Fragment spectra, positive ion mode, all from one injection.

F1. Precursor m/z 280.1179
strong (>30%): 87.045 [C4H7O2+] 162.055 [C9H8NO2+] 248.091 [C13H14NO4+ (CH4O lost)] 280.118 [precursor]
medium (5-30%): 134.060 [C8H8NO+] 194.081 [C10H12NO3+ (C4H6O2 lost)] 262.107 [C14H16NO4+ (H2O lost)]
weak (<5%): 84.960 85.029 [C4H5O2+] 100.076 120.045 [C7H6NO+] 121.114 123.044 150.092 151.039 152.071 [C8H10NO2+] 195.029 197.961 206.081 [C11H12NO3+ (C3H6O2 lost)] 214.962 227.057 234.113 237.909 238.107 [C12H16NO4+ (C2H2O lost)] 243.072 243.965
Assignment: Composition C14H18NO5+; not identified further. Elutes at 56 s.

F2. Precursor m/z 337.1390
strong (>30%): 130.050 [C5H8NO3+] 208.097 [C11H14NO3+]
medium (5-30%): 84.045 [C4H6NO+] 85.029 [C4H5O2+] 102.055 [C4H8NO2+] 190.087 [C11H12NO2+] 337.140 [precursor]
weak (<5%): 99.119 158.060 161.018 200.975 206.931 309.710 320.112 [C16H18NO6+ (NH3 lost)]
Assignment: Tentative composition C16H21N2O6+. Elutes at 79 s.

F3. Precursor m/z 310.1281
strong (>30%): 248.091 [C13H14NO4+ (C2H6O2 lost)] 266.102 [C13H16NO5+ (C2H4O lost)] 310.128 [precursor]
weak (<5%): 142.064 144.081 172.075 188.070 202.086 204.102 208.096 216.065 230.081 248.128 248.968 292.117
Assignment: Composition C15H20NO6+; not identified further. Elutes at 142 s.
Structure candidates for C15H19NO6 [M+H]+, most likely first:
- methyl 2-amino-3,4-bis(1,3-dioxolan-2-yl)-6-methylbenzoate, COC(=O)c1c(C)cc(C2OCCO2)c(C2OCCO2)c1N (9%)
- CCC1(O)c2cc3n(c(=O)c2COC1O)CCC31OCCO1 (3%)
- other (88%)

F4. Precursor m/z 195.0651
strong (>30%): 107.049 [C7H7O+ (C3H4O3 lost)] 135.044 [C8H7O2+ (C2H4O2 lost)] 163.039 [C9H7O3+ (CH4O lost)]
medium (5-30%): 79.055 [C6H7+] 89.060 93.070 [C7H9+] 95.049 [C6H7O+] 117.070 135.080 145.065 149.060 [C9H9O2+ (CH2O2 lost)] 167.070 [C9H11O3+ (CO lost)] 177.055 177.091 195.065 [precursor]
weak (<5%): 77.039 81.070 [C6H9+] 91.055 [C7H7+] 97.065 105.070 [C8H9+ (C2H2O4 lost)] 107.086 [C8H11+ (C2O4 lost)] 109.065 [C7H9O+ (C3H2O3 lost)] 119.086 121.028 [C7H5O2+ (C3H6O2 lost)] 121.065 [C8H9O+ (C2H2O3 lost)] 125.060 128.951 133.065 [C9H9O+ (CH2O3 lost)] 133.086 136.047 137.059 [C8H9O2+ (C2H2O2 lost)] 138.066 149.096 153.055 176.972 181.050
Assignment: Level 3: related to the [M+H-H2O]+ ion of Sinapyl alcohol, COc1cc(C=CCO)cc(OC)c1O, with +O -CH2 (+1.9793 Da). 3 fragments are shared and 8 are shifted. Ion formula C10H11O4+. Treat the relationship as a lead only. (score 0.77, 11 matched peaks). Elutes at 81 s.

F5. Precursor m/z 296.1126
strong (>30%): 296.112 [precursor]
medium (5-30%): 234.113 [C13H16NO3+ (CH2O3 lost)] 248.091 [C13H14NO4+ (CH4O2 lost)] 266.102 [C13H16NO5+ (CH2O lost)] 278.102 [C14H16NO5+ (H2O lost)]
weak (<5%): 131.014 202.085 204.101 [C12H14NO2+ (C2H4O4 lost)] 208.097 [C11H14NO3+ (C3H4O3 lost)] 216.066 [C12H10NO3+ (C2H8O3 lost)] 216.101 [C13H14NO2+ (CH4O4 lost)] 246.077 [C13H12NO4+ (CH6O2 lost)]
Assignment: Ion C14H18NO6+, likely [M+H]+ of C14H17NO6; structure open. Elutes at 89 s.

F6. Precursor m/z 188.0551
strong (>30%): 142.050 [C6H8NO3+ (CH2O2 lost)]
medium (5-30%): 102.055 [C4H8NO2+ (C3H2O3 lost)] 114.055 [C5H8NO2+ (C2H2O3 lost)] 170.045 [C7H8NO4+ (H2O lost)]
weak (<5%): 84.045 [C4H6NO+] 87.008 124.039 152.034
Assignment: Composition C7H10NO5+; not identified further. Elutes at 54 s.
Structure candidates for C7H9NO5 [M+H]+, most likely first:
- Macpca, O=C(O)CC(=O)NC1(C(=O)O)CC1 (22%)
- other (78%)

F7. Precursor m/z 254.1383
strong (>30%): 149.060 [C9H9O2+] 153.054 [C8H9O3+] 195.065 [C10H11O4+ (C3H9N lost)] 254.138 [precursor]
medium (5-30%): 84.960 90.977 125.060 [C7H9O2+] 177.055 [C10H9O3+ (C3H11NO lost)] 186.991 212.947 230.957 230.982
weak (<5%): 93.034 111.044 119.049 168.981 205.002 212.965 225.915
Assignment: Composition C13H20NO4+; not identified further. Elutes at 64 s.

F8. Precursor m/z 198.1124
strong (>30%): 122.060 [C7H8NO+ (C3H8O2 lost)] 140.070 [C7H10NO2+ (C3H6O lost)] 198.112 [precursor]
medium (5-30%): 94.065 [C6H8N+] 126.955 128.071 [C6H10NO2+ (C4H6O lost)]
weak (<5%): 85.029 86.973 105.955 110.060 112.076 115.964 127.039 133.950 137.023 144.966 145.049 156.966 170.117 174.985 180.102
Assignment: Composition C10H16NO3+; not identified further. Elutes at 106 s.

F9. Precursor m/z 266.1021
strong (>30%): 196.097 [C10H14NO3+ (C3H2O2 lost)] 206.081 [C11H12NO3+ (C2H4O2 lost)] 224.092 [C11H14NO4+ (C2H2O lost)] 238.107 [C12H16NO4+ (CO lost)] 266.102 [precursor]
medium (5-30%): 120.045 [C7H6NO+] 148.039 [C8H6NO2+] 152.070 [C8H10NO2+] 162.055 [C9H8NO2+] 192.065 [C10H10NO3+ (C3H6O2 lost)]
weak (<5%): 98.975 124.952 136.062 164.071 178.086 187.941 190.050 194.082 196.973 205.951 222.075 222.113 224.968 234.076 234.112 237.907 248.092
Assignment: Ion C13H16NO5+, likely [M+H]+ of C13H15NO5; structure open. Elutes at 55 s.

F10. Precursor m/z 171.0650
strong (>30%): 157.049 [C7H9O4+ (CH2 lost)]
medium (5-30%): 88.953 100.112 139.039 [C7H7O3+ (CH4O lost)]
weak (<5%): 89.071 111.044 121.029 [C7H5O2+ (CH6O2 lost)] 130.008 142.146 171.065 [precursor]
Assignment: Ion C8H11O4+, likely [M+H]+ of C8H10O4; structure open. Elutes at 114 s.
Structure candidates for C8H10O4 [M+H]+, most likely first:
- methyl 2,5-dimethyl-4-oxofuran-3-carboxylate, COC(=O)C1=C(C)OC(C)C1=O (35%)
- methyl 2-hydroxy-6-oxocyclohexene-1-carboxylate, COC(=O)C1=C(O)CCCC1=O (11%)
- methyl 3-ethyl-5-oxo-2H-furan-4-carboxylate, CCC1=C(C(=O)OC)C(=O)OC1 (3%)
- other (51%)

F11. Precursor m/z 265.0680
strong (>30%): 215.031 247.057 [C11H12NaO5+ (H2O lost)] 265.068 [precursor]
medium (5-30%): 98.976 144.981 158.996 219.063 [C10H12NaO4+ (CH2O2 lost)] 229.047
weak (<5%): 116.987 119.993 153.932 162.992 167.064 170.996 177.007 183.912 187.036 187.973
Assignment: Ion C11H14NaO6+, likely [M+Na]+ of C11H14O6; structure open. Elutes at 93 s.
Structure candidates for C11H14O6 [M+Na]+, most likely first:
- COC(=O)C1=COC(O)C2C(C)=CC(O)C12O (11%)
- COC(=O)C1=COC(O)C2C1C=CC2(O)CO (6%)
- COC(=O)C1=COC(O)=C2C(C)(O)CCC12O (4%)
- COC(=O)C1=COC(O)C2C(CO)=CCC12O (in silico) (4%)
- other (75%)

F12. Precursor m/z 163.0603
strong (>30%): 83.013 [C4H3O2+ (C2H8O3 lost)] 83.050 [C5H7O+ (CH4O4 lost)] 99.044 [C5H7O2+ (CH2O2 + H2O lost)] 117.055 [C5H9O3+ (CH2O2 lost)] 139.982
medium (5-30%): 75.045 [C3H7O2+ (C3H4O3 lost)] 79.055 80.946 81.034 [C5H5O+ (CH6O4 lost)] 84.960 85.029 [C4H5O2+ (C2H6O3 lost)] 87.045 [C4H7O2+ (C2H4O3 lost)] 91.055 101.024 [C4H5O3+ (C2H6O2 lost)] 101.964 107.086 115.039 [C5H7O3+ (CH4O2 lost)] 116.966 117.069 127.039 [C6H7O3+ (2 H2O lost)] 129.959 131.049 135.081 145.049 [C6H9O4+ (H2O lost)]
weak (<5%): 97.029 98.956 103.055 105.070 107.050 109.029 115.054 119.086 135.044 140.030 145.065 163.061 [precursor]
Assignment: Composition C6H11O5+; not identified further. Elutes at 17 s.

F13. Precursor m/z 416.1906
strong (>30%): 149.060 [C9H9O2+] 153.054 [C8H9O3+] 195.065 [C10H11O4+] 416.191 [precursor]
medium (5-30%): 85.029 [C4H5O2+] 111.044 [C6H7O2+] 125.060 [C7H9O2+] 129.054 [C6H9O3+] 153.932 177.056 [C10H9O3+]
weak (<5%): 84.036 303.165
Assignment: Composition C19H30NO9+; not identified further. Elutes at 50 s.

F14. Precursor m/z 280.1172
strong (>30%): 280.118 [precursor]
medium (5-30%): 118.086 [C5H12NO2+] 262.107 [C14H16NO4+ (H2O lost)]
weak (<5%): 85.949 87.044 [C4H7O2+] 97.029 [C5H5O2+] 139.007 151.933 156.205 158.061 [C10H8NO+] 183.061 190.086 [C11H12NO2+ (C3H6O3 lost)] 202.086 [C12H12NO2+ (C2H6O3 lost)] 208.097 [C11H14NO3+ (C3H4O2 lost)] 230.081 [C13H12NO3+ (CH6O2 lost)] 248.092 [C13H14NO4+ (CH4O lost)]
Assignment: Tentative composition C14H18NO5+. This ion alone may not settle the call. Elutes at 112 s.

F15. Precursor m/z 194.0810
strong (>30%): 135.044 [C8H7O2+ (C2H5NO lost)] 194.081 [precursor]
medium (5-30%): 176.070 [C10H10NO2+ (H2O lost)]
weak (<5%): 82.934 106.073 107.049 [C7H7O+ (C3H5NO2 lost)] 108.081 117.058 130.022 130.065 [C9H8N+ (CH2O2 + H2O lost)] 132.081 134.060 141.971 148.047 148.076 156.033 158.060 [C10H8NO+ (2 H2O lost)] 161.047 162.054 170.972 175.994 183.047
Assignment: Composition C10H12NO3+; not identified further. Elutes at 53 s.

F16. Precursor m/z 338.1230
strong (>30%): 208.097 [C11H14NO3+] 338.123 [precursor]
medium (5-30%): 85.029 [C4H5O2+] 158.060 [C10H8NO+] 190.086 [C11H12NO2+]
weak (<5%): 130.065 131.034 131.073 148.075 176.071 [C10H10NO2+] 278.108 297.094 320.114
Assignment: Composition C16H20NO7+; not identified further. Elutes at 123 s.

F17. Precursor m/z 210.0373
strong (>30%): 129.018 [C5H5O4+ (C2H4NNaO lost)] 139.003 147.029 [C5H7O5+ (C2H2NNa lost)] 150.064 157.013 [C6H5O5+ (CH4NNa lost)] 178.058 210.037 [precursor]
medium (5-30%): 94.074 106.027 [C4H5NNaO+] 111.008 [C5H3O3+ (C2H6NNaO2 lost)] 121.065 122.068 132.052 149.060 160.048 166.048 [C6H9NNaO3+ (CO2 lost)] 166.087 175.023 177.054 186.965 192.074 192.102 196.069
weak (<5%): 122.133 136.047 164.107 178.187 193.035
Assignment: Composition C7H9NNaO5+; not identified further. Class: Carboxylic acids and derivatives. This ion alone may not settle the call. Elutes at 54 s.

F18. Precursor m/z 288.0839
strong (>30%): 226.047 [C11H9NNaO3+ (C2H6O2 lost)]
medium (5-30%): 113.964 132.958 181.990 182.057 [C10H9NNaO+] 212.067 244.094 [C12H15NNaO3+ (CO2 lost)] 256.058 [C12H11NNaO4+ (CH4O lost)] 258.073 288.083 [precursor]
weak (<5%): 90.948 93.890 98.976 107.016 111.984 126.092 130.979 132.968 150.968 158.974 170.058 171.149 190.086 197.985 202.965 220.097 234.076 244.057 246.952 263.056 276.085
Assignment: Composition C13H15NNaO5+; not identified further. This ion alone may not settle the call. Elutes at 55 s.

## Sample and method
Sample origin: Stachytarpheta cayennensis
Acquired on: Q Exactive
Preparation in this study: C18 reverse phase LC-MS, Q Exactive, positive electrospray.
Sample metadata: latitude and longitude as deposited: 21.59 N, 157.96 W; extract: methanol-water (4:1); method: C18 reverse phase, positive mode, Q Exactive; material: plant
Title: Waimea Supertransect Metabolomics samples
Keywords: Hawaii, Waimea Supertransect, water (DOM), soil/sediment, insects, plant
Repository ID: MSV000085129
